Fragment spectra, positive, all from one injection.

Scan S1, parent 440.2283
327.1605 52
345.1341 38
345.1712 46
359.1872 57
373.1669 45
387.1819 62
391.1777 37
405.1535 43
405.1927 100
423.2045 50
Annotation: C22H34NO8+; most likely C22H30O8 as [M+NH4]+. No structure assigned. RT 6.9 min.
Assigned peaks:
- 405.1927 C22H29O7+ (loss of H2O + NH3)
- 387.1819 C22H27O6+ (loss of 2 H2O + NH3)
- 345.1712 C20H25O5+ (loss of C2H9NO3)
- 345.1341 C19H21O6+ (loss of C3H13NO2)
- 327.1605 C20H23O4+

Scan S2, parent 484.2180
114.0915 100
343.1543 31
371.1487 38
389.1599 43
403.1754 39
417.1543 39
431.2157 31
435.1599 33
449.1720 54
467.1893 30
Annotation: Ion formula C23H34NO10+; adduct and structure open. RT 6.9 min.
Assigned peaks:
- 431.2157 C20H33NO9+•
- 417.1543 C22H25O8+ (loss of CH9NO2)
- 403.1754 C22H27O7+ (loss of CH7NO3)
- 389.1599 C21H25O7+ (loss of C2H9NO3)
- 371.1487 C21H23O6+
- 343.1543 C20H23O5+

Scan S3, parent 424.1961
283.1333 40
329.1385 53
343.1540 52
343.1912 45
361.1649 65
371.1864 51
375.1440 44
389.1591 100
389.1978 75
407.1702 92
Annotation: Ion formula C21H30NO8+; adduct and structure open. RT 6.9 min.
Assigned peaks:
- 407.1702 C21H27O8+ (loss of NH3)
- 389.1591 C21H25O7+ (loss of H2O + NH3)
- 375.1440 C20H23O7+ (loss of CH7NO)
- 361.1649 C20H25O6+ (loss of CH5NO2)
- 343.1540 C20H23O5+ (loss of CH7NO3)
- 329.1385 C19H21O5+ (loss of C2H9NO3)
- 283.1333 C18H19O3+

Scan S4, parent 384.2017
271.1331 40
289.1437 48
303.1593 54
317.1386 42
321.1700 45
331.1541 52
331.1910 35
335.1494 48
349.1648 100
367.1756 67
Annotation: Ion formula C19H30NO7+; adduct and structure open. RT 6.9 min.
Assigned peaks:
- 367.1756 C19H27O7+ (loss of NH3)
- 349.1648 C19H25O6+ (loss of H2O + NH3)
- 335.1494 C18H23O6+ (loss of CH7NO)
- 331.1541 C19H23O5+ (loss of 2 H2O + NH3)
- 321.1700 C18H25O5+ (loss of CH5NO2)
- 317.1386 C18H21O5+ (loss of CH9NO2)
- 303.1593 C18H23O4+ (loss of CH7NO3)
- 289.1437 C17H21O4+ (loss of C2H9NO3)
- 271.1331 C17H19O3+

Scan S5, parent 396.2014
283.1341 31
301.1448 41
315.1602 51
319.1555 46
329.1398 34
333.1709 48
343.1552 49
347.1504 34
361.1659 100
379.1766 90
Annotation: C20H30NO7+; most likely C20H26O7 as [M+NH4]+. No structure assigned. RT 6.9 min.
Assigned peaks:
- 379.1766 C20H27O7+ (loss of NH3)
- 361.1659 C20H25O6+ (loss of H2O + NH3)
- 347.1504 C19H23O6+ (loss of CH7NO)
- 343.1552 C20H23O5+ (loss of 2 H2O + NH3)
- 333.1709 C19H25O5+ (loss of CH5NO2)
- 329.1398 C19H21O5+ (loss of CH9NO2)
- 319.1555 C18H23O5+ (loss of C2H7NO2)
- 315.1602 C19H23O4+ (loss of CH7NO3)
- 301.1448 C18H21O4+ (loss of C2H9NO3)
- 283.1341 C18H19O3+

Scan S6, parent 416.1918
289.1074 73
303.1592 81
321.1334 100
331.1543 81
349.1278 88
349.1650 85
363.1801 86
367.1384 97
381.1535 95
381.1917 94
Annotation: C19H30NO9+; most likely C19H26O9 as [M+NH4]+. No structure assigned. RT 6.9 min.
Assigned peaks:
- 367.1384 C18H23O8+ (loss of CH7NO)
- 349.1278 C18H21O7+ (loss of CH9NO2)
- 321.1334 C17H21O6+ (loss of C2H9NO3)
- 303.1592 C18H23O4+
- 289.1074 C16H17O5+

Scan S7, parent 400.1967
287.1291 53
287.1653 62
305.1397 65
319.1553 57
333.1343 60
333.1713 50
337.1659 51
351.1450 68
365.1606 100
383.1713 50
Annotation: C19H30NO8+; most likely C19H26O8 as [M+NH4]+. No structure assigned. RT 6.9 min.
Assigned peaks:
- 383.1713 C19H27O8+ (loss of NH3)
- 365.1606 C19H25O7+ (loss of H2O + NH3)
- 351.1450 C18H23O7+ (loss of CH7NO)
- 337.1659 C18H25O6+ (loss of CH5NO2)
- 333.1343 C18H21O6+ (loss of CH9NO2)
- 319.1553 C18H23O5+ (loss of CH7NO3)
- 305.1397 C17H21O5+ (loss of C2H9NO3)
- 287.1653 C18H23O3+
- 287.1291 C17H19O4+

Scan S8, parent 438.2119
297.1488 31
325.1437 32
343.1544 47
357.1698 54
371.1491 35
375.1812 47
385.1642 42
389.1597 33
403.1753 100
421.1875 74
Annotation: C22H32NO8+; most likely C22H28O8 as [M+NH4]+. No structure assigned. RT 7.0 min.
Assigned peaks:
- 421.1875 C22H29O8+ (loss of NH3)
- 403.1753 C22H27O7+ (loss of H2O + NH3)
- 389.1597 C21H25O7+ (loss of CH7NO)
- 385.1642 C22H25O6+ (loss of 2 H2O + NH3)
- 375.1812 C21H27O6+ (loss of CH5NO2)
- 371.1491 C21H23O6+ (loss of CH9NO2)
- 357.1698 C21H25O5+ (loss of CH7NO3)
- 343.1544 C20H23O5+ (loss of C2H9NO3)
- 325.1437 C20H21O4+
- 297.1488 C19H21O3+

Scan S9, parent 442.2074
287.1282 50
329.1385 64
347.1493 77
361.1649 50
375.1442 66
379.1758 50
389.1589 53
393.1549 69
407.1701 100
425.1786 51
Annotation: C21H32NO9+; most likely C21H28O9 as [M+NH4]+. No structure assigned. RT 7.0 min.
Assigned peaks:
- 407.1701 C21H27O8+ (loss of H2O + NH3)
- 393.1549 C20H25O8+ (loss of CH7NO)
- 389.1589 C21H25O7+ (loss of 2 H2O + NH3)
- 379.1758 C20H27O7+ (loss of CH5NO2)
- 375.1442 C20H23O7+ (loss of CH9NO2)
- 361.1649 C20H25O6+ (loss of CH7NO3)
- 347.1493 C19H23O6+ (loss of C2H9NO3)
- 329.1385 C19H21O5+

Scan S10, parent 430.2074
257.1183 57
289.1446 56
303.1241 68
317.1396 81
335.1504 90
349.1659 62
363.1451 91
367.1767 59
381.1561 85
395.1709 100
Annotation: C20H32NO9+; most likely C20H28O9 as [M+NH4]+. No structure assigned. RT 7.0 min.
Assigned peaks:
- 395.1709 C20H27O8+ (loss of H2O + NH3)
- 381.1561 C19H25O8+ (loss of CH7NO)
- 367.1767 C19H27O7+ (loss of CH5NO2)
- 363.1451 C19H23O7+ (loss of CH9NO2)
- 349.1659 C19H25O6+ (loss of CH7NO3)
- 335.1504 C18H23O6+ (loss of C2H9NO3)
- 317.1396 C18H21O5+
- 303.1241 C17H19O5+
- 289.1446 C17H21O4+

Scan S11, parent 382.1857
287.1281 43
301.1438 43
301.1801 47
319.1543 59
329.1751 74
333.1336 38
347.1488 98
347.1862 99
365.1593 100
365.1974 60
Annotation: Ion formula C19H28NO7+; adduct and structure open. RT 7.0 min.
Assigned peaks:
- 365.1593 C19H25O7+ (loss of NH3)
- 347.1488 C19H23O6+ (loss of H2O + NH3)
- 333.1336 C18H21O6+ (loss of CH7NO)
- 319.1543 C18H23O5+ (loss of CH5NO2)
- 301.1438 C18H21O4+ (loss of CH7NO3)
- 287.1281 C17H19O4+ (loss of C2H9NO3)

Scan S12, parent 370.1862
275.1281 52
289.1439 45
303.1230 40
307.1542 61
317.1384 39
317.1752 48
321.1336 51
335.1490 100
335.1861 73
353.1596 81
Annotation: Ion formula C18H28NO7+; adduct and structure open. RT 7.0 min.
Assigned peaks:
- 353.1596 C18H25O7+ (loss of NH3)
- 335.1490 C18H23O6+ (loss of H2O + NH3)
- 321.1336 C17H21O6+ (loss of CH7NO)
- 317.1384 C18H21O5+ (loss of 2 H2O + NH3)
- 307.1542 C17H23O5+ (loss of CH5NO2)
- 303.1230 C17H19O5+ (loss of CH9NO2)
- 289.1439 C17H21O4+ (loss of CH7NO3)
- 275.1281 C16H19O4+ (loss of C2H9NO3)

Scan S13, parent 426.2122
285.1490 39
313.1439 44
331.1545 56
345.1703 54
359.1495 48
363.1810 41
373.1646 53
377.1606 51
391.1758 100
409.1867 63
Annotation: C21H32NO8+; most likely C21H28O8 as [M+NH4]+. No structure assigned. RT 7.0 min.
Assigned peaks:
- 409.1867 C21H29O8+ (loss of NH3)
- 391.1758 C21H27O7+ (loss of H2O + NH3)
- 377.1606 C20H25O7+ (loss of CH7NO)
- 373.1646 C21H25O6+ (loss of 2 H2O + NH3)
- 363.1810 C20H27O6+ (loss of CH5NO2)
- 359.1495 C20H23O6+ (loss of CH9NO2)
- 345.1703 C20H25O5+ (loss of CH7NO3)
- 331.1545 C19H23O5+ (loss of C2H9NO3)
- 313.1439 C19H21O4+
- 285.1490 C18H21O3+

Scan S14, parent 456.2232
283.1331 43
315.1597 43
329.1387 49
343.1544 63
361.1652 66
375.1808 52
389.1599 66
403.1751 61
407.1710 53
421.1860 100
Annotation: Ion formula C22H34NO9+; adduct and structure open. RT 7.0 min.
Assigned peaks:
- 421.1860 C22H29O8+ (loss of H2O + NH3)
- 407.1710 C21H27O8+ (loss of CH7NO)
- 403.1751 C22H27O7+ (loss of 2 H2O + NH3)
- 389.1599 C21H25O7+ (loss of CH9NO2)
- 375.1808 C21H27O6+ (loss of CH7NO3)
- 361.1652 C20H25O6+ (loss of C2H9NO3)
- 343.1544 C20H23O5+
- 329.1387 C19H21O5+
- 315.1597 C19H23O4+

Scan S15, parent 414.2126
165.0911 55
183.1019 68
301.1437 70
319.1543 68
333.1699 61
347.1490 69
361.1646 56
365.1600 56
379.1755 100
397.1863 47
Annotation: C20H32NO8+; most likely C20H28O8 as [M+NH4]+. No structure assigned. RT 7.0 min.
Assigned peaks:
- 397.1863 C20H29O8+ (loss of NH3)
- 379.1755 C20H27O7+ (loss of H2O + NH3)
- 365.1600 C19H25O7+ (loss of CH7NO)
- 361.1646 C20H25O6+ (loss of 2 H2O + NH3)
- 347.1490 C19H23O6+ (loss of CH9NO2)
- 333.1699 C19H25O5+ (loss of CH7NO3)
- 319.1543 C18H23O5+ (loss of C2H9NO3)
- 301.1437 C18H21O4+
- 183.1019 C10H15O3+
- 165.0911 C10H13O2+

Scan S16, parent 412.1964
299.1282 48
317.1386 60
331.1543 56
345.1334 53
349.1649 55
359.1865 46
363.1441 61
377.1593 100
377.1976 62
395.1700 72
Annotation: C20H30NO8+; most likely C20H26O8 as [M+NH4]+. No structure assigned. RT 7.0 min.
Assigned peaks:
- 395.1700 C20H27O8+ (loss of NH3)
- 377.1593 C20H25O7+ (loss of H2O + NH3)
- 363.1441 C19H23O7+ (loss of CH7NO)
- 349.1649 C19H25O6+ (loss of CH5NO2)
- 345.1334 C19H21O6+ (loss of CH9NO2)
- 331.1543 C19H23O5+ (loss of CH7NO3)
- 317.1386 C18H21O5+ (loss of C2H9NO3)
- 299.1282 C18H19O4+

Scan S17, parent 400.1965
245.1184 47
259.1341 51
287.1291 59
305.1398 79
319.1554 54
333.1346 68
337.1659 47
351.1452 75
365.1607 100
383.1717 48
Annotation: C19H30NO8+; most likely C19H26O8 as [M+NH4]+. No structure assigned. RT 7.0 min.
Assigned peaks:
- 383.1717 C19H27O8+ (loss of NH3)
- 365.1607 C19H25O7+ (loss of H2O + NH3)
- 351.1452 C18H23O7+ (loss of CH7NO)
- 337.1659 C18H25O6+ (loss of CH5NO2)
- 333.1346 C18H21O6+ (loss of CH9NO2)
- 319.1554 C18H23O5+ (loss of CH7NO3)
- 305.1398 C17H21O5+ (loss of C2H9NO3)
- 287.1291 C17H19O4+
- 259.1341 C16H19O3+

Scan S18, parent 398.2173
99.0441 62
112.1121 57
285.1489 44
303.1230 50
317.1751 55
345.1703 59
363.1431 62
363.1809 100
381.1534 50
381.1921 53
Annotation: Ion formula C20H32NO7+; adduct and structure open. RT 7.0 min.
Assigned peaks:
- 381.1921 C20H29O7+ (loss of NH3)
- 363.1809 C20H27O6+ (loss of H2O + NH3)
- 345.1703 C20H25O5+ (loss of 2 H2O + NH3)
- 317.1751 C19H25O4+ (loss of CH7NO3)
- 303.1230 C17H19O5+ (loss of C3H13NO2)
- 285.1489 C18H21O3+
- 99.0441 C5H7O2+

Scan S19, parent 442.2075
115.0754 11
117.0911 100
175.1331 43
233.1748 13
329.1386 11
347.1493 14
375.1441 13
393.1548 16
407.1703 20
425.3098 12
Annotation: C21H32NO9+; most likely C21H28O9 as [M+NH4]+. No structure assigned. RT 7.1 min.
Assigned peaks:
- 407.1703 C21H27O8+ (loss of H2O + NH3)
- 393.1548 C20H25O8+ (loss of CH7NO)
- 375.1441 C20H23O7+ (loss of CH9NO2)
- 347.1493 C19H23O6+ (loss of C2H9NO3)
- 329.1386 C19H21O5+
- 233.1748 C12H25O4+
- 175.1331 C9H19O3+
- 117.0911 C6H13O2+
- 115.0754 C6H11O2+

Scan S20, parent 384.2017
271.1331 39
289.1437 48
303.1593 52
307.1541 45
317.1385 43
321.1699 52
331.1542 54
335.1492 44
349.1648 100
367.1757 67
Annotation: C19H30NO7+; most likely C19H26O7 as [M+NH4]+. No structure assigned. RT 7.1 min.
Assigned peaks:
- 367.1757 C19H27O7+ (loss of NH3)
- 349.1648 C19H25O6+ (loss of H2O + NH3)
- 335.1492 C18H23O6+ (loss of CH7NO)
- 331.1542 C19H23O5+ (loss of 2 H2O + NH3)
- 321.1699 C18H25O5+ (loss of CH5NO2)
- 317.1385 C18H21O5+ (loss of CH9NO2)
- 307.1541 C17H23O5+ (loss of C2H7NO2)
- 303.1593 C18H23O4+ (loss of CH7NO3)
- 289.1437 C17H21O4+ (loss of C2H9NO3)
- 271.1331 C17H19O3+

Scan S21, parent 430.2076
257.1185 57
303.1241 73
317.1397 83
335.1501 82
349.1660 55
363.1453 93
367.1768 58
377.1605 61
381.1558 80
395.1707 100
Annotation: C20H32NO9+; most likely C20H28O9 as [M+NH4]+. No structure assigned. RT 7.1 min.
Assigned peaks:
- 395.1707 C20H27O8+ (loss of H2O + NH3)
- 381.1558 C19H25O8+ (loss of CH7NO)
- 377.1605 C20H25O7+ (loss of 2 H2O + NH3)
- 367.1768 C19H27O7+ (loss of CH5NO2)
- 363.1453 C19H23O7+ (loss of CH9NO2)
- 349.1660 C19H25O6+ (loss of CH7NO3)
- 335.1501 C18H23O6+ (loss of C2H9NO3)
- 317.1397 C18H21O5+
- 303.1241 C17H19O5+

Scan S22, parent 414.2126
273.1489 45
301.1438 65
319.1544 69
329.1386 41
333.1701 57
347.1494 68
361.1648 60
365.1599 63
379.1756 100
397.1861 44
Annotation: C20H32NO8+; most likely C20H28O8 as [M+NH4]+. No structure assigned. RT 7.1 min.
Assigned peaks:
- 397.1861 C20H29O8+ (loss of NH3)
- 379.1756 C20H27O7+ (loss of H2O + NH3)
- 365.1599 C19H25O7+ (loss of CH7NO)
- 361.1648 C20H25O6+ (loss of 2 H2O + NH3)
- 347.1494 C19H23O6+ (loss of CH9NO2)
- 333.1701 C19H25O5+ (loss of CH7NO3)
- 329.1386 C19H21O5+ (loss of CH11NO3)
- 319.1544 C18H23O5+ (loss of C2H9NO3)
- 301.1438 C18H21O4+
- 273.1489 C17H21O3+

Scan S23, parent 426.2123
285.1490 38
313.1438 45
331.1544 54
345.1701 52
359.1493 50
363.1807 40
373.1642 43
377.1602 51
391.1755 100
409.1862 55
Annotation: C21H32NO8+; most likely C21H28O8 as [M+NH4]+. No structure assigned. RT 7.1 min.
Assigned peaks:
- 409.1862 C21H29O8+ (loss of NH3)
- 391.1755 C21H27O7+ (loss of H2O + NH3)
- 377.1602 C20H25O7+ (loss of CH7NO)
- 373.1642 C21H25O6+ (loss of 2 H2O + NH3)
- 363.1807 C20H27O6+ (loss of CH5NO2)
- 359.1493 C20H23O6+ (loss of CH9NO2)
- 345.1701 C20H25O5+ (loss of CH7NO3)
- 331.1544 C19H23O5+ (loss of C2H9NO3)
- 313.1438 C19H21O4+
- 285.1490 C18H21O3+

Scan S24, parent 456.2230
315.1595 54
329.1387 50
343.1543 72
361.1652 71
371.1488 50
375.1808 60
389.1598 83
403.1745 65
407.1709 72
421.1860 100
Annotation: C22H34NO9+; most likely C22H30O9 as [M+NH4]+. No structure assigned. RT 7.1 min.
Assigned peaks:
- 421.1860 C22H29O8+ (loss of H2O + NH3)
- 407.1709 C21H27O8+ (loss of CH7NO)
- 403.1745 C22H27O7+ (loss of 2 H2O + NH3)
- 389.1598 C21H25O7+ (loss of CH9NO2)
- 375.1808 C21H27O6+ (loss of CH7NO3)
- 371.1488 C21H23O6+ (loss of CH11NO3)
- 361.1652 C20H25O6+ (loss of C2H9NO3)
- 343.1543 C20H23O5+
- 329.1387 C19H21O5+
- 315.1595 C19H23O4+

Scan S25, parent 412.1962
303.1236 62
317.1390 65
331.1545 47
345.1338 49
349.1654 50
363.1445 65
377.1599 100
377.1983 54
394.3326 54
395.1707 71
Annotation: C20H30NO8+; most likely C20H26O8 as [M+NH4]+. No structure assigned. RT 7.1 min.
Assigned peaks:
- 395.1707 C20H27O8+ (loss of NH3)
- 377.1599 C20H25O7+ (loss of H2O + NH3)
- 363.1445 C19H23O7+ (loss of CH7NO)
- 349.1654 C19H25O6+ (loss of CH5NO2)
- 345.1338 C19H21O6+ (loss of CH9NO2)
- 331.1545 C19H23O5+ (loss of CH7NO3)
- 317.1390 C18H21O5+ (loss of C2H9NO3)
- 303.1236 C17H19O5+

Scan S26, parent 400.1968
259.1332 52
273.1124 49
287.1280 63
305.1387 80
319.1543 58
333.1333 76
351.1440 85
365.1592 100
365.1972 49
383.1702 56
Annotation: C19H30NO8+; most likely C19H26O8 as [M+NH4]+. No structure assigned. RT 7.1 min.
Assigned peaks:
- 383.1702 C19H27O8+ (loss of NH3)
- 365.1592 C19H25O7+ (loss of H2O + NH3)
- 351.1440 C18H23O7+ (loss of CH7NO)
- 333.1333 C18H21O6+ (loss of CH9NO2)
- 319.1543 C18H23O5+ (loss of CH7NO3)
- 305.1387 C17H21O5+ (loss of C2H9NO3)
- 287.1280 C17H19O4+
- 273.1124 C16H17O4+
- 259.1332 C16H19O3+

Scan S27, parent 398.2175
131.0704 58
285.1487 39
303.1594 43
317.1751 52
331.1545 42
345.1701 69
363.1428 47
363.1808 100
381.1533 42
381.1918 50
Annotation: C20H32NO7+; most likely C20H28O7 as [M+NH4]+. No structure assigned. RT 7.1 min.
Assigned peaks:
- 381.1918 C20H29O7+ (loss of NH3)
- 363.1808 C20H27O6+ (loss of H2O + NH3)
- 345.1701 C20H25O5+ (loss of 2 H2O + NH3)
- 331.1545 C19H23O5+ (loss of CH9NO2)
- 317.1751 C19H25O4+ (loss of CH7NO3)
- 303.1594 C18H23O4+ (loss of C2H9NO3)
- 285.1487 C18H21O3+
- 131.0704 C6H11O3+

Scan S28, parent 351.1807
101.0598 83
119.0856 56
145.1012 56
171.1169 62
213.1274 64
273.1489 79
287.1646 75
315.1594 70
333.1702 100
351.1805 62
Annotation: Ion formula C19H27O6+; adduct and structure open. RT 7.2 min.
Assigned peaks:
- 351.1805 C19H27O6+ (precursor)
- 333.1702 C19H25O5+ (loss of H2O)
- 315.1594 C19H23O4+ (loss of 2 H2O)
- 287.1646 C18H23O3+ (loss of CH2O2 + H2O)
- 273.1489 C17H21O3+ (loss of C2H6O3)
- 213.1274 C15H17O+
- 171.1169 C13H15+
- 145.1012 C11H13+
- 119.0856 C9H11+
- 101.0598 C5H9O2+

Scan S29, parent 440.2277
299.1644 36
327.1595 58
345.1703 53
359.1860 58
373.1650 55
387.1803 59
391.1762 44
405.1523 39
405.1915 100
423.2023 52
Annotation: C22H34NO8+; most likely C22H30O8 as [M+NH4]+. No structure assigned. RT 7.2 min.
Assigned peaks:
- 423.2023 C22H31O8+ (loss of NH3)
- 405.1915 C22H29O7+ (loss of H2O + NH3)
- 391.1762 C21H27O7+ (loss of CH7NO)
- 387.1803 C22H27O6+ (loss of 2 H2O + NH3)
- 373.1650 C21H25O6+ (loss of CH9NO2)
- 359.1860 C21H27O5+ (loss of CH7NO3)
- 345.1703 C20H25O5+ (loss of C2H9NO3)
- 327.1595 C20H23O4+
- 299.1644 C19H23O3+

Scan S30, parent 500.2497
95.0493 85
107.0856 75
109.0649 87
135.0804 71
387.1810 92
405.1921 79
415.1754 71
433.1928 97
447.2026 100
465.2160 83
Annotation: Ion formula C24H38NO10+; adduct and structure open. RT 7.2 min.
Assigned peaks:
- 447.2026 C24H31O8+ (loss of 2 H2O + NH3)
- 415.1754 C23H27O7+ (loss of CH11NO3)
- 405.1921 C22H29O7+ (loss of C2H9NO3)
- 387.1810 C22H27O6+
- 135.0804 C9H11O+
- 109.0649 C7H9O+
- 107.0856 C8H11+
- 95.0493 C6H7O+

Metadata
Source given for the study: environmental samples
MS platform: Q Exactive
Study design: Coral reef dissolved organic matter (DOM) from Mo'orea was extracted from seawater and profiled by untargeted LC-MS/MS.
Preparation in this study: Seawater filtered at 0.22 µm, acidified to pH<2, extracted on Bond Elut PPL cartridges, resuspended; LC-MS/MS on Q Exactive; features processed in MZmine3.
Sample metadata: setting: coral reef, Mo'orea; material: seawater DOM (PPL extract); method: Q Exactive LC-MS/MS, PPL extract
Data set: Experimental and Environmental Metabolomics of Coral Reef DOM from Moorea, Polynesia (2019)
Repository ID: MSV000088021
